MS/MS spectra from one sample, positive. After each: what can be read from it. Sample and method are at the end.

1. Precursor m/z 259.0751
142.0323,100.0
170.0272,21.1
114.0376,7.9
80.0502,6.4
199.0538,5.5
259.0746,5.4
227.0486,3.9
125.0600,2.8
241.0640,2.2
C10H15N2O4S+; most likely C10H14N2O4S as [M+H]+. No structure assigned. Class: Carboxylic acids and derivatives. (p = 0.98). RT 3.3 min.
Fragment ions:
  259.0746 = C10H15N2O4S+ (precursor)
  199.0538 = C8H11N2O2S+ loss of C2H4O2
  170.0272 = C7H8NO2S+ loss of C3H7NO2
  142.0323 = C6H8NOS+
  114.0376 = C5H8NS+
  80.0502 = C5H6N+

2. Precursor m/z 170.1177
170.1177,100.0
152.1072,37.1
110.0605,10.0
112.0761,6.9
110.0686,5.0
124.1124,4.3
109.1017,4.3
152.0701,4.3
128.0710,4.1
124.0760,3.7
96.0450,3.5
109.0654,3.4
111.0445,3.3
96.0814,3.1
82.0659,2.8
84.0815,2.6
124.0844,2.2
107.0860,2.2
Composition C9H16NO2+; not identified further. (p = 1.00). RT 3.4 min.
Fragment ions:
  170.1177 = C9H16NO2+ (precursor)
  152.1072 = C9H14NO+ loss of H2O
  128.0710 = C6H10NO2+ loss of C3H6
  124.1124 = C8H14N+ loss of CH2O2
  124.0760 = C7H10NO+ loss of C2H6O
  112.0761 = C6H10NO+ loss of C3H6O
  111.0445 = C6H7O2+ loss of C3H9N
  110.0605 = C6H8NO+ loss of C3H8O
  109.1017 = C8H13+ loss of CH3NO2
  109.0654 = C7H9O+ loss of C2H7NO
  107.0860 = C8H11+ loss of CH5NO2
  96.0814 = C6H10N+ loss of C3H6O2
  96.0450 = C5H6NO+ loss of C4H10O
  84.0815 = C5H10N+ loss of C4H6O2
  82.0659 = C5H8N+ loss of C4H8O2

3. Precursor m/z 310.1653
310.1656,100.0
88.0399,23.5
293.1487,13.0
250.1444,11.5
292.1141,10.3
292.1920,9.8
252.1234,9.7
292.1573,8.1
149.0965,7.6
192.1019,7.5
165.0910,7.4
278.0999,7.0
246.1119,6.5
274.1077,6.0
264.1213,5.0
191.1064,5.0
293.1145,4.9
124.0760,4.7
Composition C16H24NO5+; not identified further. (p = 1.00). RT 3.4 min.
Fragment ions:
  310.1656 = C16H24NO5+ (precursor)
  252.1234 = C13H18NO4+ loss of C3H6O
  250.1444 = C14H20NO3+ loss of C2H4O2
  192.1019 = C11H14NO2+
  191.1064 = C12H15O2+
  165.0910 = C10H13O2+
  149.0965 = C10H13O+
  124.0760 = C7H10NO+
  88.0399 = C3H6NO2+

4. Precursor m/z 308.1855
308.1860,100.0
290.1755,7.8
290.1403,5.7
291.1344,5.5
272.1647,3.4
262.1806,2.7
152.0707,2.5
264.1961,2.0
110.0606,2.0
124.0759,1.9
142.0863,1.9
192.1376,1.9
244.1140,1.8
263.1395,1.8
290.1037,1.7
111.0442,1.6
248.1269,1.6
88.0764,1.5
Composition C17H26NO4+; not identified further. (p = 0.93). RT 3.5 min.
Fragment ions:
  308.1860 = C17H26NO4+ (precursor)
  290.1755 = C17H24NO3+ loss of H2O
  272.1647 = C17H22NO2+ loss of 2 H2O
  264.1961 = C16H26NO2+ loss of CO2
  262.1806 = C16H24NO2+ loss of CH2O2
  152.0707 = C8H10NO2+
  142.0863 = C7H12NO2+
  124.0759 = C7H10NO+
  111.0442 = C6H7O2+
  110.0606 = C6H8NO+
  88.0764 = C4H10NO+

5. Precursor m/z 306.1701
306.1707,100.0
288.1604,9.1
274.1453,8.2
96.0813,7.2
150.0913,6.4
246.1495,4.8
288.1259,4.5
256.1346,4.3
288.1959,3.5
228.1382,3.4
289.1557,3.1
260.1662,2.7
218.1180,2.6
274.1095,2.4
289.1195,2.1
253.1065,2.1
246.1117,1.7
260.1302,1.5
Composition C17H24NO4+; not identified further. (p = 1.00). RT 3.5 min.
Fragment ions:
  306.1707 = C17H24NO4+ (precursor)
  288.1604 = C17H22NO3+ loss of H2O
  274.1453 = C16H20NO3+ loss of CH4O
  260.1662 = C16H22NO2+ loss of CH2O2
  256.1346 = C16H18NO2+ loss of CH6O2
  246.1495 = C15H20NO2+ loss of C2H4O2
  228.1382 = C15H18NO+ loss of C2H6O3
  218.1180 = C13H16NO2+ loss of C4H8O2
  150.0913 = C9H12NO+
  96.0813 = C6H10N+

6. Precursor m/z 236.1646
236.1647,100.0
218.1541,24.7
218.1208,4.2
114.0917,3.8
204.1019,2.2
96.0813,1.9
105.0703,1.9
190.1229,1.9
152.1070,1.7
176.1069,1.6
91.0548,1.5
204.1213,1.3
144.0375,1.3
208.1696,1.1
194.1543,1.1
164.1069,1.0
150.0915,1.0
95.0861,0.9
Composition C14H22NO2+; not identified further. (p = 1.00). RT 3.5 min.
Fragment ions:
  236.1647 = C14H22NO2+ (precursor)
  218.1541 = C14H20NO+ loss of H2O
  208.1696 = C13H22NO+ loss of CO
  194.1543 = C12H20NO+ loss of C2H2O
  190.1229 = C12H16NO+ loss of C2H6O
  176.1069 = C11H14NO+ loss of C3H8O
  164.1069 = C10H14NO+ loss of C4H8O
  152.1070 = C9H14NO+ loss of C5H8O
  114.0917 = C6H12NO+
  105.0703 = C8H9+
  96.0813 = C6H10N+
  91.0548 = C7H7+

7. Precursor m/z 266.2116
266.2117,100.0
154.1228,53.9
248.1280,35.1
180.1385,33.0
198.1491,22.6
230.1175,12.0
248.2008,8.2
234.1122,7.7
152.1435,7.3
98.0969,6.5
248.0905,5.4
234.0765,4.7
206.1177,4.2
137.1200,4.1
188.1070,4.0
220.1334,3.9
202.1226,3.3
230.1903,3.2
Composition C16H28NO2+; not identified further. (p = 0.99). RT 3.5 min.
Fragment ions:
  266.2117 = C16H28NO2+ (precursor)
  248.2008 = C16H26NO+ loss of H2O
  230.1903 = C16H24N+ loss of 2 H2O
  198.1491 = C11H20NO2+ loss of C5H8
  180.1385 = C11H18NO+ loss of C5H10O
  154.1228 = C9H16NO+
  152.1435 = C10H18N+
  98.0969 = C6H12N+

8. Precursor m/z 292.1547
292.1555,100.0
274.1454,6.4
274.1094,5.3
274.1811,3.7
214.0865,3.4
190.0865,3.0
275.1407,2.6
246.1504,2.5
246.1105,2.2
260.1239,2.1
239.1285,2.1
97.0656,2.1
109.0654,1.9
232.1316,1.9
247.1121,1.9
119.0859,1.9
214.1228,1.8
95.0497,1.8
Composition C16H22NO4+; not identified further. (p = 0.97). RT 3.6 min.
Ranked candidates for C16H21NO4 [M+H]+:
  0.33 4-cyano-4-(3,4-dimethoxyphenyl)-5-methylhexanoic acid, COc1ccc(C(C#N)(CCC(=O)O)C(C)C)cc1OC
  0.67 not listed
Fragment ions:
  292.1555 = C16H22NO4+ (precursor)
  274.1454 = C16H20NO3+ loss of H2O
  246.1504 = C15H20NO2+ loss of CH2O2
  239.1285 = C13H19O4+ loss of C3H3N
  214.1228 = C14H16NO+ loss of C2H6O3
  214.0865 = C13H12NO2+ loss of C3H10O2
  190.0865 = C11H12NO2+
  119.0859 = C9H11+
  109.0654 = C7H9O+
  97.0656 = C6H9O+
  95.0497 = C6H7O+

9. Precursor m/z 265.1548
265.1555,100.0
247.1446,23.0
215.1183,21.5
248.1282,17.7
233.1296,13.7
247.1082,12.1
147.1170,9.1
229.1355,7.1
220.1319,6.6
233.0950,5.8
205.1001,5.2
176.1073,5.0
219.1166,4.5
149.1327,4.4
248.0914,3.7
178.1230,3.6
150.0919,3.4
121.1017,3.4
Composition C14H21N2O3+; not identified further. (p = 0.98). RT 3.6 min.
Fragment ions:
  265.1555 = C14H21N2O3+ (precursor)
  248.1282 = C14H18NO3+ loss of NH3
  247.1446 = C14H19N2O2+ loss of H2O
  233.1296 = C13H17N2O2+ loss of CH4O
  215.1183 = C13H15N2O+ loss of CH6O2
  178.1230 = C11H16NO+ loss of C3H5NO2
  176.1073 = C11H14NO+ loss of C3H7NO2
  150.0919 = C9H12NO+
  149.1327 = C11H17+
  147.1170 = C11H15+
  121.1017 = C9H13+

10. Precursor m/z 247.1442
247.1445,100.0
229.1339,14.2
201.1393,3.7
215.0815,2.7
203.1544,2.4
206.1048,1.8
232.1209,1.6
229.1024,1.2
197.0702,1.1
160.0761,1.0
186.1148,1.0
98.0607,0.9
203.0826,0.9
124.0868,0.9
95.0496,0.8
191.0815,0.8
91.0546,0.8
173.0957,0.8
Composition C14H19N2O2+; not identified further. (p = 0.99). RT 3.6 min.
Fragment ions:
  247.1445 = C14H19N2O2+ (precursor)
  232.1209 = C13H16N2O2+•
  229.1339 = C14H17N2O+ loss of H2O
  206.1048 = C11H14N2O2+•
  203.1544 = C13H19N2+ loss of CO2
  203.0826 = C11H11N2O2+ loss of C3H8
  201.1393 = C13H17N2+ loss of CH2O2
  191.0815 = C10H11N2O2+ loss of C4H8
  173.0957 = C12H13O+ loss of C2H6N2O
  160.0761 = C10H10NO+ loss of C4H9NO
  98.0607 = C5H8NO+
  95.0496 = C6H7O+
  91.0546 = C7H7+

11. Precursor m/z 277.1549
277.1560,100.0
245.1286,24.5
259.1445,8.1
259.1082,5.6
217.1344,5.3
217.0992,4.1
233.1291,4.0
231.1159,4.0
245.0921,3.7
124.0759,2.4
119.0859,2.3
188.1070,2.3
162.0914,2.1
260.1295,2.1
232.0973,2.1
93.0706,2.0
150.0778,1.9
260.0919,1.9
Composition C15H21N2O3+; not identified further. (p = 0.98). RT 3.6 min.
Fragment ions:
  277.1560 = C15H21N2O3+ (precursor)
  260.1295 = C15H18NO3+ loss of NH3
  259.1445 = C15H19N2O2+ loss of H2O
  245.1286 = C14H17N2O2+ loss of CH4O
  233.1291 = C13H17N2O2+ loss of C2H4O
  232.0973 = C13H14NO3+ loss of C2H7N
  217.1344 = C13H17N2O+ loss of C2H4O2
  188.1070 = C12H14NO+ loss of C3H7NO2
  162.0914 = C10H12NO+
  124.0759 = C7H10NO+
  119.0859 = C9H11+
  93.0706 = C7H9+

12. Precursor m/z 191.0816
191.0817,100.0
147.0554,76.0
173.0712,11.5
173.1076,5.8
Composition C10H11N2O2+; not identified further. (p = 1.00). RT 3.6 min.
Fragment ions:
  191.0817 = C10H11N2O2+ (precursor)
  173.0712 = C10H9N2O+ loss of H2O
  147.0554 = C8H7N2O+ loss of C2H4O

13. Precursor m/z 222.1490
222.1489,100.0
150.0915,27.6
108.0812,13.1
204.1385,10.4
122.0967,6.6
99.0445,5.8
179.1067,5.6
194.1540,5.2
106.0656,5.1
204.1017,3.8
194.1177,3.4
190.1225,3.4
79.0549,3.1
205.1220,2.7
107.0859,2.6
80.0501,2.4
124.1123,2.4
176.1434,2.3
Composition C13H20NO2+; not identified further. (p = 1.00). RT 3.6 min.
Fragment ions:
  222.1489 = C13H20NO2+ (precursor)
  204.1385 = C13H18NO+ loss of H2O
  194.1540 = C12H20NO+ loss of CO
  194.1177 = C11H16NO2+ loss of C2H4
  190.1225 = C12H16NO+ loss of CH4O
  179.1067 = C11H15O2+ loss of C2H5N
  176.1434 = C12H18N+ loss of CH2O2
  150.0915 = C9H12NO+ loss of C4H8O
  124.1123 = C8H14N+ loss of C5H6O2
  122.0967 = C8H12N+
  108.0812 = C7H10N+
  107.0859 = C8H11+
  106.0656 = C7H8N+
  99.0445 = C5H7O2+
  80.0501 = C5H6N+
  79.0549 = C6H7+

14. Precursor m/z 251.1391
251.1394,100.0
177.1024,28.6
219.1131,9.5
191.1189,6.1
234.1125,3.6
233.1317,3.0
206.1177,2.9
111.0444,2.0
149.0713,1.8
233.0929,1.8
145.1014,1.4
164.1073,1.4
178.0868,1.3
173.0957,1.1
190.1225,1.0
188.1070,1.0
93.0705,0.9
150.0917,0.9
C13H19N2O3+; most likely C13H18N2O3 as [M+H]+. No structure assigned. (p = 0.75). RT 3.6 min.
Ranked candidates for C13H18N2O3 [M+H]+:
  0.12 Lacosamide, COCC(NC(C)=O)C(=O)NCc1ccccc1
  0.88 not listed
Fragment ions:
  251.1394 = C13H19N2O3+ (precursor)
  234.1125 = C13H16NO3+ loss of NH3
  219.1131 = C12H15N2O2+ loss of CH4O
  206.1177 = C12H16NO2+ loss of CH3NO
  191.1189 = C11H15N2O+ loss of C2H4O2
  178.0868 = C10H12NO2+ loss of C3H7NO
  177.1024 = C10H13N2O+ loss of C3H6O2
  164.1073 = C10H14NO+ loss of C3H5NO2
  149.0713 = C8H9N2O+
  111.0444 = C6H7O2+

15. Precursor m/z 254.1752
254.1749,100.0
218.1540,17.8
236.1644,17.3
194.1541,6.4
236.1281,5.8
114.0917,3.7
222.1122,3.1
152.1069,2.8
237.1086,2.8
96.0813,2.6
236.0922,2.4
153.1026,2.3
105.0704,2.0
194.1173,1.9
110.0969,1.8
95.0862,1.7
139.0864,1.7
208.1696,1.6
Composition C14H24NO3+; not identified further. (p = 0.99). RT 3.7 min.
Fragment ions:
  254.1749 = C14H24NO3+ (precursor)
  236.1644 = C14H22NO2+ loss of H2O
  218.1540 = C14H20NO+ loss of 2 H2O
  208.1696 = C13H22NO+ loss of CH2O2
  194.1541 = C12H20NO+ loss of C2H4O2
  194.1173 = C11H16NO2+ loss of C3H8O
  152.1069 = C9H14NO+
  114.0917 = C6H12NO+
  110.0969 = C7H12N+
  105.0704 = C8H9+
  96.0813 = C6H10N+
  95.0862 = C7H11+

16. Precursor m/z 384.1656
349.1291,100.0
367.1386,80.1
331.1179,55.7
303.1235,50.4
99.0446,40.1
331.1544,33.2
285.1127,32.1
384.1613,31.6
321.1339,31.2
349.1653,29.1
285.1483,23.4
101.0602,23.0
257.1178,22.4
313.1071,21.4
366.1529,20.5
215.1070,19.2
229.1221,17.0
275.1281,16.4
C18H26NO8+; most likely C18H22O8 as [M+NH4]+. No structure assigned. (p = 0.94). RT 3.7 min.
Fragment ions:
  349.1291 = C18H21O7+ loss of H2O + NH3
  331.1179 = C18H19O6+ loss of 2 H2O + NH3
  321.1339 = C17H21O6+ loss of CH5NO2
  313.1071 = C18H17O5+ loss of H9NO3
  303.1235 = C17H19O5+ loss of CH7NO3
  285.1127 = C17H17O4+ loss of CH9NO4
  275.1281 = C16H19O4+
  257.1178 = C16H17O3+
  229.1221 = C15H17O2+
  215.1070 = C14H15O2+
  101.0602 = C5H9O2+
  99.0446 = C5H7O2+

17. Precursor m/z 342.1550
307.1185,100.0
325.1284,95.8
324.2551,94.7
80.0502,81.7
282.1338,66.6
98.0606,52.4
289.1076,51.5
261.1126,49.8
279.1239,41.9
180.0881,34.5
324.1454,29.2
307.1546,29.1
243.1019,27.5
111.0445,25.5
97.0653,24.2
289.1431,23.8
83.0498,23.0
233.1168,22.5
Composition C16H24NO7+; not identified further. (p = 1.00). RT 3.8 min.
Fragment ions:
  325.1284 = C16H21O7+ loss of NH3
  324.1454 = C16H22NO6+ loss of H2O
  307.1185 = C16H19O6+ loss of H2O + NH3
  289.1076 = C16H17O5+ loss of 2 H2O + NH3
  282.1338 = C14H20NO5+ loss of C2H4O2
  279.1239 = C15H19O5+ loss of CH5NO2
  261.1126 = C15H17O4+ loss of CH7NO3
  243.1019 = C15H15O3+ loss of CH9NO4
  180.0881 = C6H14NO5+
  111.0445 = C6H7O2+
  98.0606 = C5H8NO+
  97.0653 = C6H9O+
  83.0498 = C5H7O+
  80.0502 = C5H6N+

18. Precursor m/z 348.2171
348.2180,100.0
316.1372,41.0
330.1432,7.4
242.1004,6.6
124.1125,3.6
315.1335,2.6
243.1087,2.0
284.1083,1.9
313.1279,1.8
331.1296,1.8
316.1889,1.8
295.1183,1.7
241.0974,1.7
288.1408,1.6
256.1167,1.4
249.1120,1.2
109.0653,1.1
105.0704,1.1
No confident match or formula. RT 3.8 min.

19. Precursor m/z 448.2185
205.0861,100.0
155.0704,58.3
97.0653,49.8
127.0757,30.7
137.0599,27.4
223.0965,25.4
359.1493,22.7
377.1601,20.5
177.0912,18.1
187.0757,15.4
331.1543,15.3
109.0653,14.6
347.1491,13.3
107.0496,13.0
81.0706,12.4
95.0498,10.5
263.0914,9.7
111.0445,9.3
C20H34NO10+; most likely C20H30O10 as [M+NH4]+. No structure assigned. (p = 0.97). RT 3.8 min.
Fragment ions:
  377.1601 = C20H25O7+ loss of H9NO3
  359.1493 = C20H23O6+ loss of H11NO4
  347.1491 = C19H23O6+
  331.1543 = C19H23O5+
  223.0965 = C12H15O4+
  205.0861 = C12H13O3+
  187.0757 = C12H11O2+
  177.0912 = C11H13O2+
  155.0704 = C8H11O3+
  137.0599 = C8H9O2+
  127.0757 = C7H11O2+
  111.0445 = C6H7O2+
  109.0653 = C7H9O+
  107.0496 = C7H7O+
  97.0653 = C6H9O+
  95.0498 = C6H7O+
  81.0706 = C6H9+

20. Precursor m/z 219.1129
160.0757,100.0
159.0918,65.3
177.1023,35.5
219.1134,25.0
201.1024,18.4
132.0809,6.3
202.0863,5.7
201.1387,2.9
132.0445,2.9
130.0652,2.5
C12H15N2O2+; most likely C12H14N2O2 as [M+H]+. No structure assigned. Class: Indoles and derivatives. (p = 1.00). RT 3.8 min.
Ranked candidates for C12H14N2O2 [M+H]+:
  0.11 N-Acetylserotonin, CC(=O)NCCc1c[nH]c2ccc(O)cc12
  0.03 3a-acetoxyl-1,2,3,3a,8,8a-hexahydropyrrolo-[2,3-b]indol, CC(=O)OC12CCNC1Nc1ccccc12
  0.86 not listed
Fragment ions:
  219.1134 = C12H15N2O2+ (precursor)
  202.0863 = C12H12NO2+ loss of NH3
  201.1024 = C12H13N2O+ loss of H2O
  177.1023 = C10H13N2O+ loss of C2H2O
  160.0757 = C10H10NO+ loss of C2H5NO
  159.0918 = C10H11N2+ loss of C2H4O2
  132.0809 = C9H10N+ loss of C3H5NO2

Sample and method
Source given for the study: environmental samples
MS platform: Q Exactive
Extract: solid-phase extraction, PPL cartridge
Setting: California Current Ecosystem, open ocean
Material: seawater dissolved organic matter
Dataset: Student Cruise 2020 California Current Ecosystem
Keywords: DOM, Ocean, CCE
